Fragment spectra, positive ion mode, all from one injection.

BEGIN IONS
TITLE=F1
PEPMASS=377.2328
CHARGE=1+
85.065 45 C5H9O+
93.070 41 C7H9+
95.086 40 C7H11+
99.044 43 C5H7O2+
107.086 44 C8H11+
109.065 77 C7H9O+
111.081 39 C7H11O+
119.086 37 C9H11+
121.101 36
123.080 43
135.080 62
149.096 40
165.091 41
173.096 35 C12H13O+
183.102 36 C10H15O3+ (loss of C12H18O2)
187.112 39 C13H15O+ (loss of C9H18O4)
345.206 78 C21H29O4+ (loss of CH4O)
377.231 100 precursor
END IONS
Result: Composition C22H33O5+; not identified further. Retention time: 10.2 min.

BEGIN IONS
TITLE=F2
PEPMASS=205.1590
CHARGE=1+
81.070 4 C6H9+ (loss of C8H12O)
93.070 3 C7H9+ (loss of C7H12O)
95.086 4 C7H11+ (loss of C7H10O)
105.070 11 C8H9+ (loss of C6H12O)
107.086 7 C8H11+ (loss of C6H10O)
109.101 8 C8H13+ (loss of C6H8O)
121.065 8
121.101 6
123.117 3 C9H15+ (loss of C5H6O)
131.086 7 C10H11+ (loss of C4H10O)
135.081 5
145.101 11
147.117 4 C11H15+ (loss of C3H6O)
149.096 8
163.112 4 C11H15O+ (loss of C3H6)
163.148 5 C12H19+ (loss of C2H2O)
187.148 7 C14H19+ (loss of H2O)
205.159 100 precursor
END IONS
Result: Composition C14H21O+; not identified further. Retention time: 10.2 min.

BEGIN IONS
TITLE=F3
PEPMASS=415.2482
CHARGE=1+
85.065 18 C5H9O+
93.070 19 C7H9+
95.049 19 C6H7O+
95.086 19 C7H11+
99.044 20 C5H7O2+
107.086 19 C8H11+
109.065 33 C7H9O+
121.065 15
123.080 19
135.080 24
147.081 16 C10H11O+
149.096 20
165.091 17
173.096 20 C12H13O+
183.102 20 C10H15O3+
187.112 16 C13H15O+
397.241 16
415.247 100 precursor
END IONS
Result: Composition C25H35O5+; not identified further. Retention time: 10.2 min.

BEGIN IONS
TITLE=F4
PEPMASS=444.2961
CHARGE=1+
95.049 10 C6H7O+
97.065 28 C6H9O+
99.044 11 C5H7O2+
101.060 22 C5H9O2+
107.086 10 C8H11+
111.080 19 C7H11O+
127.075 23 C7H11O2+
151.112 10 C10H15O+
163.112 10 C11H15O+
179.107 12 C11H15O2+
181.122 10 C11H17O2+
183.102 13 C10H15O3+
205.122 24 C13H17O2+
221.117 14 C13H17O3+
223.133 64 C13H19O3+
239.128 35 C13H19O4+
241.144 100 C13H21O4+
395.243 12 C22H35O6+ (loss of CH7NO)
END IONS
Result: Ion C23H42NO7+, likely [M+NH4]+ of C23H38O7; structure open. Retention time: 10.2 min.

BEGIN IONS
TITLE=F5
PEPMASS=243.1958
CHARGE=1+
81.070 34 C6H9+ (loss of C8H18O3)
83.086 41 C6H11+ (loss of C8H16O3)
93.070 10 C7H9+ (loss of C7H18O3)
95.086 76 C7H11+ (loss of C7H16O3)
97.101 12 C7H13+ (loss of C7H14O3)
99.080 12 C6H11O+ (loss of C8H16O2)
109.101 64 C8H13+ (loss of C6H14O3)
111.080 9 C7H11O+ (loss of C7H16O2)
119.085 10 C9H11+ (loss of C5H16O3)
123.117 14 C9H15+ (loss of C5H12O3)
133.101 12
135.117 16
147.117 8 C11H15+ (loss of C3H12O3)
165.164 31 C12H21+ (loss of C2H6O3)
175.148 32 C13H19+ (loss of CH8O3)
183.174 8 C12H23O+ (loss of C2H4O2)
193.159 9 C13H21O+ (loss of CH6O2)
229.180 100 C13H25O3+ (loss of CH2)
END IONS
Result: Ion C14H27O3+, likely [M+H]+ of C14H26O3; structure open. Retention time: 10.2 min.
Ranked candidates for C14H26O3 [M+H]+: methyl 11-oxotridecanoate, CCC(=O)CCCCCCCCCC(=O)OC (14%); none of these (86%)

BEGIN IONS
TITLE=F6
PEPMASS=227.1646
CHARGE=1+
81.070 12 C6H9+ (loss of C7H14O3)
93.070 14 C7H9+ (loss of C6H14O3)
95.086 14 C7H11+ (loss of C6H12O3)
107.086 18 C8H11+ (loss of C5H12O3)
109.065 12 C7H9O+ (loss of C6H14O2)
109.101 12 C8H13+ (loss of C5H10O3)
111.081 12 C7H11O+ (loss of C6H12O2)
121.101 12
123.080 11
127.075 12
135.117 11 C10H15+ (loss of C3H8O3)
139.075 28 C8H11O2+ (loss of C5H12O)
149.096 13
149.133 13 C11H17+ (loss of C2H6O3)
167.107 8 C10H15O2+ (loss of C3H8O)
167.143 9 C11H19O+ (loss of C2H4O2)
169.086 23 C9H13O3+ (loss of C4H10)
195.138 100 C12H19O2+ (loss of CH4O)
END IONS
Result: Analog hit: Methyl jasmonate | CCC=CCC1C(=O)CCC1CC(=O)OC | [M+H]+ | delta +2.0157 | +H2. Ion C13H23O3+, neutral C13H22O3. The link is tentative. Retention time: 10.3 min.

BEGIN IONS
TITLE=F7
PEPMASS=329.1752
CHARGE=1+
81.070 24 C6H9+
95.086 28 C7H11+
101.060 25 C5H9O2+
107.086 23 C8H11+
109.065 31 C7H9O+
123.080 24
125.096 26 C8H13O+
135.080 27
147.081 25 C10H11O+ (loss of C10H14O3)
157.101 24 C12H13+ (loss of C8H12O4)
159.081 29 C11H11O+ (loss of C9H14O3)
159.117 27 C12H15+ (loss of C8H10O4)
185.096 100 C13H13O+ (loss of C7H12O3)
197.096 46 C14H13O+ (loss of C6H12O3)
211.112 28 C15H15O+ (loss of C5H10O3)
251.143 26 C18H19O+ (loss of C2H6O3)
311.164 46 C20H23O3+ (loss of H2O)
329.174 83 precursor
END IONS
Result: Composition C20H25O4+; not identified further. Retention time: 10.3 min.

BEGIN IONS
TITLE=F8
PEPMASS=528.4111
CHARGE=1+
85.065 7 C5H9O+
85.101 18 C6H13+
89.060 100 C4H9O2+
93.070 9 C7H9+
99.044 9 C5H7O2+
107.085 6 C8H11+
109.065 11 C7H9O+
111.080 7 C7H11O+
123.080 8
125.096 9 C8H13O+
133.086 61
135.080 7
165.091 9
167.107 8 C10H15O2+
177.112 21 C8H17O4+
183.102 16 C10H15O3+
371.228 12 C16H35O9+ (loss of C10H23N)
511.383 8 C26H55O9+ (loss of NH3)
END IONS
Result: Ion C26H58NO9+, likely [M+NH4]+ of C26H54O9; structure open. Likely class: Organooxygen compounds. Retention time: 10.3 min.
Ranked candidates for C26H54O9 [M+NH4]+: CCCCCCCCCCOCCOCCOCCOCCOCCOCCOCCOCCO (46%); CC(C)CCCCCCCOCCOCCOCCOCCOCCOCCOCCOCCO (5%); none of these (49%)

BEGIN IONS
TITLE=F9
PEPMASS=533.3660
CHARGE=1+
85.065 73 C5H9O+
93.070 68 C7H9+
95.049 56 C6H7O+
99.044 76 C5H7O2+
107.086 53 C8H11+
109.065 100 C7H9O+
111.080 85 C7H11O+
121.065 49
123.081 82
125.096 62 C8H13O+
133.101 54
135.080 73
145.101 51
149.096 59
151.112 50 C10H15O+
165.091 72
183.102 77 C10H15O3+
533.368 84 precursor
END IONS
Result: Ion C26H54NaO9+, likely [M+Na]+ of C26H54O9; structure open. Likely class: Organooxygen compounds. Another ion of the same compound would help confirm this. Retention time: 10.3 min.

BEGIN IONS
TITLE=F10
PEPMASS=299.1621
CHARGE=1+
81.070 12 C6H9+
83.086 75 C6H11+
85.101 26 C6H13+
93.070 5 C7H9+
95.086 13 C7H11+
97.101 100 C7H13+
107.086 6 C8H11+ (loss of C9H13NaO3)
109.065 7 C7H9O+ (loss of C10H15NaO2)
109.101 7 C8H13+ (loss of C9H11NaO3)
111.117 49 C8H15+ (loss of C9H9NaO3)
119.086 5 C9H11+ (loss of C8H13NaO3)
123.081 5
125.132 8 C9H17+ (loss of C8H7NaO3)
135.080 7
171.117 5 C13H15+ (loss of C4H9NaO3)
173.096 6 C12H13O+ (loss of C5H11NaO2)
239.143 5 C17H19O+ (loss of H5NaO2)
299.163 56 precursor
END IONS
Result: Ion C17H24NaO3+, likely [M+Na]+ of C17H24O3; structure open. Retention time: 10.4 min.

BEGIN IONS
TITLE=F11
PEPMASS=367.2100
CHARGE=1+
81.070 40 C6H9+
85.065 52 C5H9O+
93.070 53 C7H9+
95.085 43 C7H11+
99.044 46 C5H7O2+
105.070 37 C8H9+
107.086 48 C8H11+
109.065 100 C7H9O+
111.080 44 C7H11O+
119.085 42 C9H11+
121.101 39
123.080 55
125.096 55 C8H13O+
135.080 61
137.096 40 C9H13O+
149.096 37
159.116 36 C12H15+
165.091 39
END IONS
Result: Ion C18H32NaO6+, likely [M+Na]+ of C18H32O6; structure open. Likely class: Fatty Acyls. Another ion of the same compound would help confirm this. Retention time: 10.5 min.

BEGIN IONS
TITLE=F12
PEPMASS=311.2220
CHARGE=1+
81.070 27 C6H9+
93.070 19 C7H9+
95.086 27 C7H11+
99.044 21 C5H7O2+
107.086 21 C8H11+
109.101 22 C8H13+
111.044 20 C6H7O2+
121.101 20
123.080 22
123.117 17 C9H15+ (loss of C9H16O4)
125.060 30
135.081 22
181.122 18 C11H17O2+ (loss of C7H14O2)
195.138 22 C12H19O2+ (loss of C6H12O2)
233.190 38 C16H25O+ (loss of C2H6O3)
251.201 84 C16H27O2+ (loss of C2H4O2)
279.196 100 C17H27O3+ (loss of CH4O)
297.206 70 C17H29O4+ (loss of CH2)
END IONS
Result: Composition C18H31O4+; not identified further. Retention time: 10.5 min.

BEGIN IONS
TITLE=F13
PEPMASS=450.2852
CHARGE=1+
99.044 25 C5H7O2+
107.086 20 C8H11+
109.065 27 C7H9O+
125.096 41 C8H13O+
135.080 96
147.081 17 C10H11O+
149.096 28
167.107 19 C10H15O2+
183.102 27 C10H15O3+
187.112 33 C13H15O+
205.122 18 C13H17O2+
209.117 21 C12H17O3+
227.127 20 C12H19O4+
281.175 18 C16H25O4+ (loss of C9H15NO2)
293.175 30 C17H25O4+ (loss of C8H15NO2)
333.206 24 C20H29O4+ (loss of C5H11NO2)
351.217 100 C20H31O5+ (loss of C5H9NO)
415.247 28 C25H35O5+ (loss of H2O + NH3)
END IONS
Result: Composition C25H40NO6+; not identified further. Retention time: 10.5 min.

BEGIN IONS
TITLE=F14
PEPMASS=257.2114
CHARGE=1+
81.070 58 C6H9+ (loss of C9H20O3)
83.086 42 C6H11+ (loss of C9H18O3)
85.065 23 C5H9O+ (loss of C10H20O2)
95.086 93 C7H11+ (loss of C8H18O3)
97.101 43 C7H13+ (loss of C8H16O3)
107.086 21 C8H11+ (loss of C7H18O3)
109.065 21 C7H9O+ (loss of C8H20O2)
109.101 100 C8H13+ (loss of C7H16O3)
111.080 37 C7H11O+ (loss of C8H18O2)
119.086 27 C9H11+ (loss of C6H18O3)
123.117 68 C9H15+ (loss of C6H14O3)
133.101 30
137.133 23 C10H17+ (loss of C5H12O3)
147.117 24
179.180 38 C13H23+ (loss of C2H6O3)
189.164 31 C14H21+ (loss of CH8O3)
197.132 20
243.196 53 C14H27O3+ (loss of CH2)
END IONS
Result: Ion C15H29O3+, likely [M+H]+ of C15H28O3; structure open. Retention time: 10.5 min.
Ranked candidates for C15H28O3 [M+H]+: methyl 12-oxotetradecanoate, CCC(=O)CCCCCCCCCCC(=O)OC (15%); none of these (85%)

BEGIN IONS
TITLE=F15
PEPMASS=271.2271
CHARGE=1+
81.070 17 C6H9+ (loss of C10H22O3)
83.086 23 C6H11+ (loss of C10H20O3)
87.081 8 C5H11O+ (loss of C11H20O2)
95.086 33 C7H11+ (loss of C9H20O3)
97.101 36 C7H13+ (loss of C9H18O3)
107.086 6 C8H11+ (loss of C8H20O3)
109.101 100 C8H13+ (loss of C8H18O3)
111.117 8 C8H15+ (loss of C8H16O3)
121.101 6
123.117 70 C9H15+ (loss of C7H16O3)
127.112 15 C8H15O+ (loss of C8H16O2)
133.101 11
137.132 32 C10H17+ (loss of C6H14O3)
163.148 10
193.195 31 C14H25+ (loss of C2H6O3)
203.179 15 C15H23+ (loss of CH8O3)
211.206 6 C14H27O+ (loss of C2H4O2)
221.190 9 C15H25O+ (loss of CH6O2)
END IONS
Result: Ion C16H31O3+, likely [M+H]+ of C16H30O3; structure open. Retention time: 10.5 min.

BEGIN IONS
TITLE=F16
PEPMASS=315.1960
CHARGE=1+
85.065 24 C5H9O+
93.070 20 C7H9+
95.086 19 C7H11+
107.086 20 C8H11+
109.065 30 C7H9O+
111.081 54 C7H11O+
119.086 24 C9H11+ (loss of C11H16O3)
125.096 33 C8H13O+ (loss of C12H14O2)
133.101 18
147.080 26 C10H11O+ (loss of C10H16O2)
149.096 19
173.096 21 C12H13O+ (loss of C8H14O2)
185.096 35 C13H13O+ (loss of C7H14O2)
187.112 100 C13H15O+ (loss of C7H12O2)
199.111 26 C14H15O+ (loss of C6H12O2)
255.174 18 C18H23O+ (loss of C2H4O2)
297.185 47 C20H25O2+ (loss of H2O)
315.195 93 precursor
END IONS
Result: Composition C20H27O3+; not identified further. Retention time: 10.5 min.

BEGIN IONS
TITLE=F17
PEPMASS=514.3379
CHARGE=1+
85.065 22 C5H9O+
93.070 21 C7H9+
109.065 24 C7H9O+
111.080 18 C7H11O+
123.080 27
125.096 37 C8H13O+
133.101 26
135.080 21
151.112 41 C10H15O+
167.107 17 C10H15O2+
169.122 42 C10H17O2+
175.112 17 C12H15O+
183.102 25 C10H15O3+
207.138 20 C13H19O2+
233.153 20 C15H21O2+
251.164 100 C15H23O3+
415.248 24 C25H35O5+ (loss of C2H13NO3)
433.260 24 C25H37O6+ (loss of C2H11NO2)
END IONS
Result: Ion C27H48NO8+, likely [M+NH4]+ of C27H44O8; structure open. Retention time: 10.5 min.

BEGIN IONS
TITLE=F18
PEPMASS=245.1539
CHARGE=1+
105.070 5 C8H9+ (loss of C8H12O2)
121.101 5
131.086 6 C10H11+ (loss of C6H10O2)
143.086 17 C11H11+ (loss of C5H10O2)
155.085 8 C12H11+ (loss of C4H10O2)
156.093 5
157.101 8 C12H13+ (loss of C4H8O2)
169.101 24 C13H13+ (loss of C3H8O2)
171.081 15 C12H11O+ (loss of C4H10O)
171.117 100 C13H15+ (loss of C3H6O2)
185.096 5 C13H13O+ (loss of C3H8O)
185.132 20 C14H17+ (loss of C2H4O2)
187.112 6 C13H15O+ (loss of C3H6O)
189.128 11 C13H17O+ (loss of C3H4O)
195.117 16 C15H15+ (loss of CH6O2)
213.127 62 C15H17O+ (loss of CH4O)
227.144 5 C16H19O+ (loss of H2O)
245.153 24 precursor
END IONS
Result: Composition C16H21O2+; not identified further. Retention time: 10.6 min.

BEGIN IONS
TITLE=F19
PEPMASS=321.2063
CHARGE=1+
93.070 32 C7H9+
119.086 33 C9H11+
131.085 42 C10H11+ (loss of C9H18O4)
133.101 28
135.080 25
145.101 30
173.096 34 C12H13O+ (loss of C7H16O3)
197.133 49
211.148 53 C16H19+ (loss of C3H10O4)
215.143 36 C15H19O+ (loss of C4H10O3)
221.133 28 C17H17+ (loss of C2H12O4)
229.159 28 C16H21O+ (loss of C3H8O3)
239.143 62 C17H19O+ (loss of C2H10O3)
247.169 100 C16H23O2+ (loss of C3H6O2)
257.154 83 C17H21O2+ (loss of C2H8O2)
261.185 33 C17H25O2+ (loss of C2H4O2)
289.180 60 C18H25O3+ (loss of CH4O)
321.204 34 precursor
END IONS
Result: Composition C19H29O4+; not identified further. Retention time: 10.6 min.

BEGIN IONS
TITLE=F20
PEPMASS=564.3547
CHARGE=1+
85.065 54 C5H9O+
93.070 34 C7H9+
99.044 39 C5H7O2+
109.065 52 C7H9O+
111.081 43 C7H11O+
123.080 46
125.096 62 C8H13O+
133.101 39
135.081 51
149.096 39
151.112 45 C10H15O+
165.091 62
167.107 38 C10H15O2+
173.096 34 C12H13O+
183.102 100 C10H15O3+
497.290 39 C30H41O6+ (loss of CH9NO2)
511.304 72 C31H43O6+ (loss of 2 H2O + NH3)
529.316 34 C31H45O7+ (loss of H2O + NH3)
END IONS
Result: Ion C31H50NO8+, likely [M+NH4]+ of C31H46O8; structure open. Retention time: 10.7 min.

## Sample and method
Source given for the study: environmental samples
Instrument: Q Exactive
Preparation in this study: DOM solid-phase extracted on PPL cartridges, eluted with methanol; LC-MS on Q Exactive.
Sample metadata: setting: water depth 150 m; extract: PPL solid-phase extraction, methanol; material: seawater dissolved organic matter (PPL extract)
Study: DOM - Patagonia Fjord
Keywords: DOM, non-targted metabolomics, Sea water, Patagonia
